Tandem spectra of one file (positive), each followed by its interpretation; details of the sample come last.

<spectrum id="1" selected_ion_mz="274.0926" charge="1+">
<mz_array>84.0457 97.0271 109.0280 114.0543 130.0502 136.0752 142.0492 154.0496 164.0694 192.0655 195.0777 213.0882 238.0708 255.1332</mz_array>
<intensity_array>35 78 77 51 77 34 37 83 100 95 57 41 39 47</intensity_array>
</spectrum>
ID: Composition C11H16NO7+; not identified further. Estimated probability 0.99. Elutes at 0.4 min.
Ranked candidates for C11H17NO8 [M+H-H2O]+: O=C(O)C1CCC(=O)N1CC1(O)OCC(O)C(O)C1O, p=0.08 | N-Fructosyl pyroglutamate, O=C(O)C1CCC(=O)N1CC1(O)OC(CO)C(O)C1O, p=0.07 | none of these, p=0.85
Peaks: 238.0708 = C11H12NO5+ loss of 2 H2O | 192.0655 = C10H10NO3+ loss of CH6O4 | 164.0694 = C9H10NO2+ | 154.0496 = C7H8NO3+ | 142.0492 = C6H8NO3+ | 136.0752 = C8H10NO+ | 130.0502 = C5H8NO3+ | 114.0543 = C5H8NO2+ | 109.0280 = C6H5O2+ | 97.0271 = C5H5O2+

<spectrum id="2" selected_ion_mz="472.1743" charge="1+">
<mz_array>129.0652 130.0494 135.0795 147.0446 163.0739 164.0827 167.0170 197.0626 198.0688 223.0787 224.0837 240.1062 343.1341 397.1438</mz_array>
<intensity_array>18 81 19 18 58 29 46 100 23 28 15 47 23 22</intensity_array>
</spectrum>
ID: Ion C20H30N3O8S+, likely [M+H]+ of C20H29N3O8S; structure open. Estimated probability 0.94. Elutes at 5.3 min.
Ranked candidates for C20H29N3O8S [M+H]+: CC(C)(C)c1cc(O)c(SCC(NC(=O)CCC(N)C(=O)O)C(=O)NCC(=O)O)cc1O, p=0.11 | none of these, p=0.89
Peaks: 397.1438 = C18H25N2O6S+ loss of C2H5NO2 | 224.0837 = C10H14N3OS+ | 223.0787 = C12H15O2S+ | 197.0626 = C10H13O2S+ | 164.0827 = C8H10N3O+ | 163.0739 = C8H9N3O+• | 147.0446 = C9H7O2+ | 135.0795 = C9H11O+ | 130.0494 = C5H8NO3+ | 129.0652 = C5H9N2O2+

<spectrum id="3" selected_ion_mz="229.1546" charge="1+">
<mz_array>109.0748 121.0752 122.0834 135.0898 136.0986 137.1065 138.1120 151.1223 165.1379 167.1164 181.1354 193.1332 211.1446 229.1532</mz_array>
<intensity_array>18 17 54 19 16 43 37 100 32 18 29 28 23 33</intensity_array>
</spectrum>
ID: Ion C11H21N2O3+, likely [M+H]+ of C11H20N2O3; structure open. Estimated probability 0.96. Elutes at 1.2 min.
Peaks: 229.1532 = precursor | 211.1446 = C11H19N2O2+ loss of H2O | 193.1332 = C11H17N2O+ loss of 2 H2O | 165.1379 = C10H17N2+ loss of CH2O2 + H2O | 151.1223 = C9H15N2+ loss of C2H6O3 | 137.1065 = C8H13N2+ loss of C3H8O3 | 136.0986 = C8H12N2+• | 122.0834 = C7H10N2+• | 121.0752 = C7H9N2+ | 109.0748 = C6H9N2+

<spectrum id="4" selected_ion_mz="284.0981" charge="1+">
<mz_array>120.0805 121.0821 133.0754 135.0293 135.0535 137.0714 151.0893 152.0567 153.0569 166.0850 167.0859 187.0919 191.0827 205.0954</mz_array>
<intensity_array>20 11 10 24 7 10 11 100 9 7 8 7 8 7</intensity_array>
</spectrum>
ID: Ion C10H14N5O5+, likely [M+H]+ of C10H13N5O5; structure open. Estimated probability 1.00. Elutes at 1.3 min.
Ranked candidates for C10H13N5O5 [M+H]+: Guanosine, Nc1nc2c(ncn2C2OC(CO)C(O)C2O)c(=O)[nH]1, p=0.17 | Crotonoside, Nc1nc(O)nc2c1ncn2C1OC(CO)C(O)C1O, p=0.07 | 5-[(2-amino-7H-purin-6-yl)oxymethyl]oxolane-2,3,4-triol, Nc1nc(OCC2OC(O)C(O)C2O)c2[nH]cnc2n1, p=0.04 | Nc1nc2c(ncn2CC2OC(O)C(O)C2O)c(=O)[nH]1, p=0.04 | none of these, p=0.68
Peaks: 152.0567 = C5H6N5O+ | 137.0714 = C7H9N2O+ | 133.0754 = C8H9N2+ | 120.0805 = C8H10N+

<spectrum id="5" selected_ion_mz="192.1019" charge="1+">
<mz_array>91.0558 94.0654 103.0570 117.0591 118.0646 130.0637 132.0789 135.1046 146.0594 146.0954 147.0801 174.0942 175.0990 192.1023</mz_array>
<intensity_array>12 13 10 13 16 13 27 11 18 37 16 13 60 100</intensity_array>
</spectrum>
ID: Composition C11H14NO2+; not identified further. Estimated probability 0.98. Elutes at 3.6 min.
Peaks: 192.1023 = precursor | 175.0990 = C11H13NO+• | 147.0801 = C10H11O+ loss of CH3NO | 146.0954 = C10H12N+ loss of CH2O2 | 146.0594 = C9H8NO+ loss of C2H6O | 135.1046 = C9H13N+• | 118.0646 = C8H8N+ loss of C3H6O2 | 94.0654 = C6H8N+ loss of C5H6O2

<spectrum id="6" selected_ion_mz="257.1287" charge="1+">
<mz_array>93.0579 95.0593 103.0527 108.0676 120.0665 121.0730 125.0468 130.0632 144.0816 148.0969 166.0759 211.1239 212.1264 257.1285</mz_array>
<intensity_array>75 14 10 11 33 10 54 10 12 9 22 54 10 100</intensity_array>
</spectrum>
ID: Composition C15H17N2O2+; not identified further. Estimated probability 0.97. Elutes at 4.7 min.
Peaks: 257.1285 = precursor | 211.1239 = C14H15N2+ loss of CH2O2 | 144.0816 = C10H10N+ | 125.0468 = C6H7NO2+• | 108.0676 = C6H8N2+• | 95.0593 = C5H7N2+ | 93.0579 = C6H7N+•

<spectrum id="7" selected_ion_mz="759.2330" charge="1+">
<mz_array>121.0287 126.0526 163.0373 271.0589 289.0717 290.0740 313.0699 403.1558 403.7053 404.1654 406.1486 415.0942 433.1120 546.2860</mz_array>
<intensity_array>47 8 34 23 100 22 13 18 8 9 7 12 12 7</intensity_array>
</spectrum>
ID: Composition C33H43O20+; not identified further. Estimated probability 0.90. Elutes at 4.2 min.
Peaks: 433.1120 = C21H21O10+ | 403.1558 = C25H23O5+ | 313.0699 = C17H13O6+ | 289.0717 = C15H13O6+ | 271.0589 = C15H11O5+ | 121.0287 = C7H5O2+

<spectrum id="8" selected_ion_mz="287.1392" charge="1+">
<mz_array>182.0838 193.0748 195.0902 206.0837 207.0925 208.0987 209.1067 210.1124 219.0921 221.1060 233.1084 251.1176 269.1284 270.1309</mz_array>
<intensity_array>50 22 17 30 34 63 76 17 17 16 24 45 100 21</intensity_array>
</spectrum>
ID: Ion C16H19N2O3+, likely [M+H]+ of C16H18N2O3; structure open. Estimated probability 0.99. Elutes at 4.4 min.
Ranked candidates for C16H18N2O3 [M+H]+: 5-(9H-pyrido[3,4-b]indol-1-yl)pentane-1,2,5-triol, OCC(O)CCC(O)c1nccc2c1[nH]c1ccccc12 (in silico), p=0.07 | CC(C(O)CO)C(O)c1nccc2c1[nH]c1ccccc12 (in silico), p=0.05 | OCC(O)C(O)CCc1nccc2c1[nH]c1ccccc12 (in silico), p=0.03 | none of these, p=0.85
Peaks: 269.1284 = C16H17N2O2+ loss of H2O | 251.1176 = C16H15N2O+ loss of 2 H2O | 233.1084 = C16H13N2+ loss of 3 H2O | 221.1060 = C15H13N2+ loss of CH6O3 | 219.0921 = C15H11N2+ loss of CH8O3 | 209.1067 = C14H13N2+ loss of C2H6O3 | 208.0987 = C14H12N2+• | 207.0925 = C14H11N2+ loss of C2H8O3 | 206.0837 = C14H10N2+• | 195.0902 = C13H11N2+ loss of C3H8O3 | 193.0748 = C13H9N2+ loss of C3H10O3 | 182.0838 = C12H10N2+•

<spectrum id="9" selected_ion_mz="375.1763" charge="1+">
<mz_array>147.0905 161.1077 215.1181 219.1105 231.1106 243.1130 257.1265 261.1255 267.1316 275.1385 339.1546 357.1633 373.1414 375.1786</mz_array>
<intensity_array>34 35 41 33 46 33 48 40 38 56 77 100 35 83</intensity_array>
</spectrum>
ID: Ion C16H27N2O8+, likely [M+H]+ of C16H26N2O8; structure open. Estimated probability 0.96. Elutes at 3.6 min.
Peaks: 375.1786 = precursor | 357.1633 = C16H25N2O7+ loss of H2O | 339.1546 = C16H23N2O6+ loss of 2 H2O | 275.1385 = C15H19N2O3+ | 257.1265 = C15H17N2O2+ | 243.1130 = C14H15N2O2+ | 215.1181 = C13H15N2O+ | 161.1077 = C10H13N2+ | 147.0905 = C9H11N2+

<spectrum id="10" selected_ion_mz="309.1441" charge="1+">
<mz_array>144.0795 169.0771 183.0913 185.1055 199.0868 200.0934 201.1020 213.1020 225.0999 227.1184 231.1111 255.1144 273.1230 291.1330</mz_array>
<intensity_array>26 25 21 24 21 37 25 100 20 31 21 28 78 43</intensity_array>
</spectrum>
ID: Best formula C15H20N2O5 as [M+H]+; not identified further. Elutes at 4.3 min.
Peaks: 291.1330 = C15H19N2O4+ loss of H2O | 273.1230 = C15H17N2O3+ loss of 2 H2O | 255.1144 = C15H15N2O2+ loss of 3 H2O | 231.1111 = C13H15N2O2+ loss of C2H6O3 | 227.1184 = C14H15N2O+ loss of CH6O4 | 225.0999 = C11H15NO4+• | 213.1020 = C13H13N2O+ loss of C2H8O4 | 201.1020 = C12H13N2O+ | 200.0934 = C12H12N2O+• | 199.0868 = C12H11N2O+ | 183.0913 = C12H11N2+ | 169.0771 = C11H9N2+ | 144.0795 = C10H10N+

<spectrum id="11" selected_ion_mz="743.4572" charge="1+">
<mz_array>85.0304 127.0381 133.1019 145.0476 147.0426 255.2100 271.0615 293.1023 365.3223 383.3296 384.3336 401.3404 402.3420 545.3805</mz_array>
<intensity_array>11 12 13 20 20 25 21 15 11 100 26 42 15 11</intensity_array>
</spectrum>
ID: Composition C39H67O13+; not identified further. Estimated probability 0.99. Elutes at 5.7 min.
Peaks: 545.3805 = C33H53O6+ | 401.3404 = C27H45O2+ | 383.3296 = C27H43O+ | 365.3223 = C27H41+ | 293.1023 = C15H17O6+ | 271.0615 = C15H11O5+ | 255.2100 = C19H27+ | 133.1019 = C10H13+ | 127.0381 = C6H7O3+

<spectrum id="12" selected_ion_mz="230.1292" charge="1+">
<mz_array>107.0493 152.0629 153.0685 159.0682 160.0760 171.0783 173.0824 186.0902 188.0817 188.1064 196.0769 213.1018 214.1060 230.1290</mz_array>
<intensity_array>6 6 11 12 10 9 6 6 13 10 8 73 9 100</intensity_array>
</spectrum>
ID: Ion C13H16N3O+, likely [M+H]+ of C13H15N3O; structure open. Estimated probability 0.94. Elutes at 4.4 min.
Peaks: 230.1290 = precursor | 213.1018 = C13H13N2O+ loss of NH3 | 188.1064 = C12H14NO+ loss of CH2N2 | 188.0817 = C10H10N3O+ loss of C3H6 | 186.0902 = C12H12NO+ loss of CH4N2 | 171.0783 = C10H9N3+• | 160.0760 = C10H10NO+ loss of C3H6N2 | 159.0682 = C10H9NO+• | 107.0493 = C7H7O+

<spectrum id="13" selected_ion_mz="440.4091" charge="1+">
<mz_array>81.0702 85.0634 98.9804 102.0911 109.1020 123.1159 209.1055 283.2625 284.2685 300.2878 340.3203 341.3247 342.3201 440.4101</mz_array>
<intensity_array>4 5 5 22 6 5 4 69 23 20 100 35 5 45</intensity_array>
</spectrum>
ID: Ion C27H54NO3+, likely [M+H]+ of C27H53NO3; structure open. Class: Fatty Acyls. Estimated probability 0.93. Elutes at 9.3 min.
Ranked candidates for C27H53NO3 [M+H]+: CCCCCCCCCCCCCCCC(=O)OCCN1C(C)(C)CC(O)CC1(C)C (in silico), p=0.21 | none of these, p=0.79
Peaks: 440.4101 = precursor | 340.3203 = C21H42NO2+ | 300.2878 = C18H38NO2+ | 283.2625 = C18H35O2+ | 123.1159 = C9H15+ | 109.1020 = C8H13+ | 102.0911 = C5H12NO+ | 81.0702 = C6H9+

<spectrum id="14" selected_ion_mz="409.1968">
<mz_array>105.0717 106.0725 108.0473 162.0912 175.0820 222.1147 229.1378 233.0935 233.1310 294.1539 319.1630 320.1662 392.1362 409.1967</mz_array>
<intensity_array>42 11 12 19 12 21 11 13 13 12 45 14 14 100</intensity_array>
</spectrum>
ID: Unassigned. Elutes at 1.9 min.

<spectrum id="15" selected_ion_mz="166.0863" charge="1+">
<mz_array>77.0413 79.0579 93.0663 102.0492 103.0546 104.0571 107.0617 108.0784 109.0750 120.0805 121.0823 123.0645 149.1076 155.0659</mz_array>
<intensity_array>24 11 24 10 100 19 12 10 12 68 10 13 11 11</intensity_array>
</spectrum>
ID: Ion C9H12NO2+, likely [M+H]+ of C9H11NO2; structure open. Estimated probability 0.90. Elutes at 4.5 min.
Ranked candidates for C9H11NO2 [M+H]+: Phenylalanine, NC(Cc1ccccc1)C(=O)O, p=0.26 | none of these, p=0.74
Peaks: 120.0805 = C8H10N+ loss of CH2O2 | 103.0546 = C8H7+ loss of CH5NO2

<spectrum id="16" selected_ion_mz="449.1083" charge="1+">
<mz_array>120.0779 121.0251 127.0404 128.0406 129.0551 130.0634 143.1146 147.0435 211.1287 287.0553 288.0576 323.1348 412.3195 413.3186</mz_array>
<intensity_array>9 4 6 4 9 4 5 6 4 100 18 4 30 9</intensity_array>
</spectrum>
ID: Composition C21H21O11+; not identified further. Estimated probability 1.00. Elutes at 5.2 min.
Peaks: 287.0553 = C15H11O6+ | 147.0435 = C9H7O2+ | 129.0551 = C6H9O3+

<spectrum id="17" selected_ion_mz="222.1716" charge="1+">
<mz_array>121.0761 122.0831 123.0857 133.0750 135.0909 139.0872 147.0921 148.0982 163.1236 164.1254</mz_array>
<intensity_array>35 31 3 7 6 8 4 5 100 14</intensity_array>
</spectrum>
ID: Ion C11H20N5+, likely [M+H]+ of C11H19N5; structure open. Estimated probability 0.96. Elutes at 4.1 min.
Peaks: 163.1236 = C10H15N2+ loss of CH5N3 | 135.0909 = C8H11N2+ loss of C3H9N3 | 133.0750 = C8H9N2+ loss of C3H11N3 | 122.0831 = C7H10N2+• | 121.0761 = C7H9N2+

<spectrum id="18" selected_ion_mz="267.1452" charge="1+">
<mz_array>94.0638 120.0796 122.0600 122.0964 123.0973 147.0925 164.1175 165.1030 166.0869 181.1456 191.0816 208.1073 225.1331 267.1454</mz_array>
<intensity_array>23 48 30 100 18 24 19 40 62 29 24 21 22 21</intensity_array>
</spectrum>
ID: Ion C12H19N4O3+, likely [M+H]+ of C12H18N4O3; structure open. Estimated probability 0.72. Elutes at 3.8 min.
Peaks: 267.1454 = precursor | 225.1331 = C10H17N4O2+ loss of C2H2O | 208.1073 = C10H14N3O2+ loss of C2H5NO | 191.0816 = C10H11N2O2+ loss of C2H8N2O | 181.1456 = C9H17N4+ loss of C3H2O3 | 166.0869 = C9H12NO2+ | 165.1030 = C9H13N2O+ | 164.1175 = C9H14N3+ | 147.0925 = C9H11N2+ | 122.0964 = C8H12N+ | 122.0600 = C7H8NO+ | 120.0796 = C8H10N+

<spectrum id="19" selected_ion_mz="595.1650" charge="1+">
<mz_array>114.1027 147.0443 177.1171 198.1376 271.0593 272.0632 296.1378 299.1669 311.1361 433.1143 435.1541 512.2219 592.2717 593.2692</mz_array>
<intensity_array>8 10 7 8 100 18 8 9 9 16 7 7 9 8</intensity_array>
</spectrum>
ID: Composition C27H31O15+; not identified further. Estimated probability 0.99. Elutes at 5.0 min.
Peaks: 433.1143 = C21H21O10+ | 271.0593 = C15H11O5+ | 147.0443 = C9H7O2+

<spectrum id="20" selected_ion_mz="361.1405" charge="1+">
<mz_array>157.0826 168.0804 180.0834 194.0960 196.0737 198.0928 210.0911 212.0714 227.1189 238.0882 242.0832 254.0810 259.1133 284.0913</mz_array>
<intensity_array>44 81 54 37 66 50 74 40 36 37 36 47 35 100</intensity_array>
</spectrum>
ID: Ion C18H21N2O6+, likely [M+H]+ of C18H20N2O6; structure open. Estimated probability 0.90. Elutes at 4.6 min.
Peaks: 284.0913 = C16H14NO4+ loss of C2H7NO2 | 254.0810 = C15H12NO3+ | 242.0832 = C17H10N2+• | 227.1189 = C14H15N2O+ | 212.0714 = C13H10NO2+ | 210.0911 = C14H12NO+ | 196.0737 = C10H12O4+• | 194.0960 = C14H12N+ | 168.0804 = C12H10N+

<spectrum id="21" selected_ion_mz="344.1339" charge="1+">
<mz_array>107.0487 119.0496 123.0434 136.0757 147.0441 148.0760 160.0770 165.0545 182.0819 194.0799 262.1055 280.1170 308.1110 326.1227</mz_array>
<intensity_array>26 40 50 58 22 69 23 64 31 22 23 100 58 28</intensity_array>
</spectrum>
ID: Composition C15H22NO8+; not identified further. Class: Carboxylic acids and derivatives. Estimated probability 1.00. Elutes at 0.5 min.
Peaks: 326.1227 = C15H20NO7+ loss of H2O | 308.1110 = C15H18NO6+ loss of 2 H2O | 280.1170 = C14H18NO5+ loss of CH2O2 + H2O | 262.1055 = C14H16NO4+ loss of CH6O4 | 194.0799 = C10H12NO3+ | 182.0819 = C9H12NO3+ | 165.0545 = C9H9O3+ | 148.0760 = C9H10NO+ | 147.0441 = C9H7O2+ | 136.0757 = C8H10NO+ | 123.0434 = C7H7O2+ | 119.0496 = C8H7O+ | 107.0487 = C7H7O+

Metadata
Organism: Solanum tuberosum
Instrument: maXis Impact
Preparation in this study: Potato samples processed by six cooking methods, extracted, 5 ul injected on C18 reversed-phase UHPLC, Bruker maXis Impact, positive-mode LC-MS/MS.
Sample: method: C18 reversed-phase, positive polarity, maXis Impact; material: potato tuber; strain: Mountain Rose; treatment: Fries; flesh color: Red
Title: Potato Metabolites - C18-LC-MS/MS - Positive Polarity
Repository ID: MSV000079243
